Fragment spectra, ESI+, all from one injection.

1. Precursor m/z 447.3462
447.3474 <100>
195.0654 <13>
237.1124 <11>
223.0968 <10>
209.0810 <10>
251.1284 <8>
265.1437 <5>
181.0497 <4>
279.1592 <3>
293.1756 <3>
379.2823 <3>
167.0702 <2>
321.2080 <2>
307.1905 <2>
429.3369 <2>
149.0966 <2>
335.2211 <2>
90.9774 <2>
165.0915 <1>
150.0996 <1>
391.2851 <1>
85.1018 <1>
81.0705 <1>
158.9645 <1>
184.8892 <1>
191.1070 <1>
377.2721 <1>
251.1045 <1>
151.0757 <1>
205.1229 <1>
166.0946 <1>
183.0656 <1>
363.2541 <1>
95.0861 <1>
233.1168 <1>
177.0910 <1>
Ion formula probably C28H47O4+. Eluted at 10.5 min.

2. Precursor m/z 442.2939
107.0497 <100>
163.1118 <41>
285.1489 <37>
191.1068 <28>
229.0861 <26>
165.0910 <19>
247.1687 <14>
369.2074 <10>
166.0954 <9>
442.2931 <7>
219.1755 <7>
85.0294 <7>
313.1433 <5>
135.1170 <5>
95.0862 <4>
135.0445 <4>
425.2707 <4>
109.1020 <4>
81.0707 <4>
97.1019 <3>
C27H40NO4+; most likely C27H36O4 as [M+NH4]+. No structure assigned. Eluted at 10.5 min.

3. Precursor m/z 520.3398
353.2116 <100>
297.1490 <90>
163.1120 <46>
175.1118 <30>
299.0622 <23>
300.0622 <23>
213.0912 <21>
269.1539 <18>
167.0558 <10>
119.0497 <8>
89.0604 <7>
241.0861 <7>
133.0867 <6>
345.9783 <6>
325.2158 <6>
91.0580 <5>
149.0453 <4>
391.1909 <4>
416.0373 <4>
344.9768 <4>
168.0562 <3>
C33H46NO4+; most likely C33H42O4 as [M+NH4]+. No structure assigned. Eluted at 10.6 min.

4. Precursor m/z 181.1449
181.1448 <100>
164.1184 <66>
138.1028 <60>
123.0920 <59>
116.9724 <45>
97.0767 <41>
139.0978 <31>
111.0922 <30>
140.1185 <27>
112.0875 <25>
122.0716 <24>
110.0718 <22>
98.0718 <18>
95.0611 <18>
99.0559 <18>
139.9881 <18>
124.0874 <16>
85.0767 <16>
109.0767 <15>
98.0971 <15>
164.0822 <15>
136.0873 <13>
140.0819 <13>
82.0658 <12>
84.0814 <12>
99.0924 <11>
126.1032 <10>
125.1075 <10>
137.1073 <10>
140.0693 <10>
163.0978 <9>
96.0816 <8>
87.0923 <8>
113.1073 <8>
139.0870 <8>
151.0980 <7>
Ion formula probably C9H17N4+. Eluted at 10.7 min.

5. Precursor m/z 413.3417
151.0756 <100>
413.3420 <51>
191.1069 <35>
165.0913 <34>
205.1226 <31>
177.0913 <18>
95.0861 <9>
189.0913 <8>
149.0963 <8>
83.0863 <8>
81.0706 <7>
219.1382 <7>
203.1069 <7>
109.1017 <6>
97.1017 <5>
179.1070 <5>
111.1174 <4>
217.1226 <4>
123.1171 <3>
Ion formula C28H45O2+; adduct and structure open. Eluted at 10.7 min.

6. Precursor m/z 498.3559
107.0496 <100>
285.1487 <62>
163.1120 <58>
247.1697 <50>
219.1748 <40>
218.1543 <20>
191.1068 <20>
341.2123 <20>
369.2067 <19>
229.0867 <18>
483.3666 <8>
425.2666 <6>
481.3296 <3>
Ion formula C31H48NO4+; adduct and structure open. Eluted at 10.8 min.

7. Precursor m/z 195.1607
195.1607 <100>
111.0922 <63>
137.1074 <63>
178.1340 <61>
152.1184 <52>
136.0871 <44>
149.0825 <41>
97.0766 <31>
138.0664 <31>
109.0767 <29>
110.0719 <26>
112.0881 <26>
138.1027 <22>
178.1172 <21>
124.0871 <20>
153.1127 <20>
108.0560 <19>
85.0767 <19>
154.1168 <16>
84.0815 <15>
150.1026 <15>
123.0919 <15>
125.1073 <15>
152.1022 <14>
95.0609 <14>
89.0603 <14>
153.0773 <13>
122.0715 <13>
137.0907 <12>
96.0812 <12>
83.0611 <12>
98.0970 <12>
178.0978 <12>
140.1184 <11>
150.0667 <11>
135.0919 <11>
C10H19N4+; most likely C10H18N4 as [M+H]+. No structure assigned. Eluted at 10.9 min.

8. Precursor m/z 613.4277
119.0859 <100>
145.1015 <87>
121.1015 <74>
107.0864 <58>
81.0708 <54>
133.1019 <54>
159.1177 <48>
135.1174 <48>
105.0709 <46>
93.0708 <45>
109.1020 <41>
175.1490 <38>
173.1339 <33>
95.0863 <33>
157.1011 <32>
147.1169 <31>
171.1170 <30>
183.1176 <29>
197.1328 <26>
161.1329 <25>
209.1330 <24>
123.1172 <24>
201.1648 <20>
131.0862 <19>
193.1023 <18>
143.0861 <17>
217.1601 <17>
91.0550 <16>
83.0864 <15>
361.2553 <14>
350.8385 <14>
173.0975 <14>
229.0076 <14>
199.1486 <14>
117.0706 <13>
Ion formula probably C41H57O4+. Eluted at 11.0 min.

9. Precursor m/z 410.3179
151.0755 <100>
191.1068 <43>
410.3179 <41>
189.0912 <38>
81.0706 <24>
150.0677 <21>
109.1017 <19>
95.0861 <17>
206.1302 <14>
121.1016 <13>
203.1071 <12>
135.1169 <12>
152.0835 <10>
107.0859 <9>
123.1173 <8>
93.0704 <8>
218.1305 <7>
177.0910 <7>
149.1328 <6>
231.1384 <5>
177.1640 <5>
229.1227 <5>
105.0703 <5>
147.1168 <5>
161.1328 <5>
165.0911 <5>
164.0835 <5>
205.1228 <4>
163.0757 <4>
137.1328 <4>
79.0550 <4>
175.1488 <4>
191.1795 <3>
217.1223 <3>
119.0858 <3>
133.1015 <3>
Level 4: C28H42O2+. Eluted at 11.0 min.

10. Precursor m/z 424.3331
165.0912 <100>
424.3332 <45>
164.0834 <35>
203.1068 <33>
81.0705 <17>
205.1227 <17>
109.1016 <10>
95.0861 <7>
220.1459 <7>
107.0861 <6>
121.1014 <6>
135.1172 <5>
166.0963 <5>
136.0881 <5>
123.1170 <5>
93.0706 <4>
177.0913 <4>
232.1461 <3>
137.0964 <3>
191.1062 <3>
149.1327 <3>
Level 4: C29H44O2+. Eluted at 11.1 min.

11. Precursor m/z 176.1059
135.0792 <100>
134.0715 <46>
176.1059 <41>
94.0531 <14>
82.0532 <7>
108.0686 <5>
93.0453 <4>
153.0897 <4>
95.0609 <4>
Not annotated. Eluted at 11.2 min.

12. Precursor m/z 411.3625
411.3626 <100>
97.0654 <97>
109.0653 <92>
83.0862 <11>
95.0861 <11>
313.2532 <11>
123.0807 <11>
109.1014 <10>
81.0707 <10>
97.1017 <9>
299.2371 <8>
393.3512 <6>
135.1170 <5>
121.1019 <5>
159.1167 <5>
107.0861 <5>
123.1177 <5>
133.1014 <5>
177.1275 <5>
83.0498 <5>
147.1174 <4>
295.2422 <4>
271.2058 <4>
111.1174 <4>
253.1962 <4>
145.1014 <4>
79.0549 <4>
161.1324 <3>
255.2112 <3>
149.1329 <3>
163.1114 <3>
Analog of Brassicasterol (CC(C)C(C)C=CC(C)C1CCC2C3CC=C4CC(O)CCC4(C)C3CCC12C); mass difference +12.0000, +C. 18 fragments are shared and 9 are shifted. So [M+H]+ of C29H46O. The link is tentative. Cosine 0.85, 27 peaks. Eluted at 12.0 min.

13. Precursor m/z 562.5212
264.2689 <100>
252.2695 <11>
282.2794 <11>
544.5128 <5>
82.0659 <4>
Fragments are those of a ceramide. Mass fits Cer 18:1;O2/18:2, C36H67NO3, as [M+H]+. Double-bond positions are not determined. Eluted at 12.2 min.

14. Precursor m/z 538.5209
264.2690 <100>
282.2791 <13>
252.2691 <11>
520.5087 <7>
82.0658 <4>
Cer 18:1;O2/16:0, C34H67NO3, [M+H]+; ceramide by its class-specific fragments. Double-bond positions are not determined. Eluted at 13.1 min.

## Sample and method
MS platform: Q Exactive
Run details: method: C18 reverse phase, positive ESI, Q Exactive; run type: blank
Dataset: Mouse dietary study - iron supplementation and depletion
Tags: Dietary study, iron, metals
Accession: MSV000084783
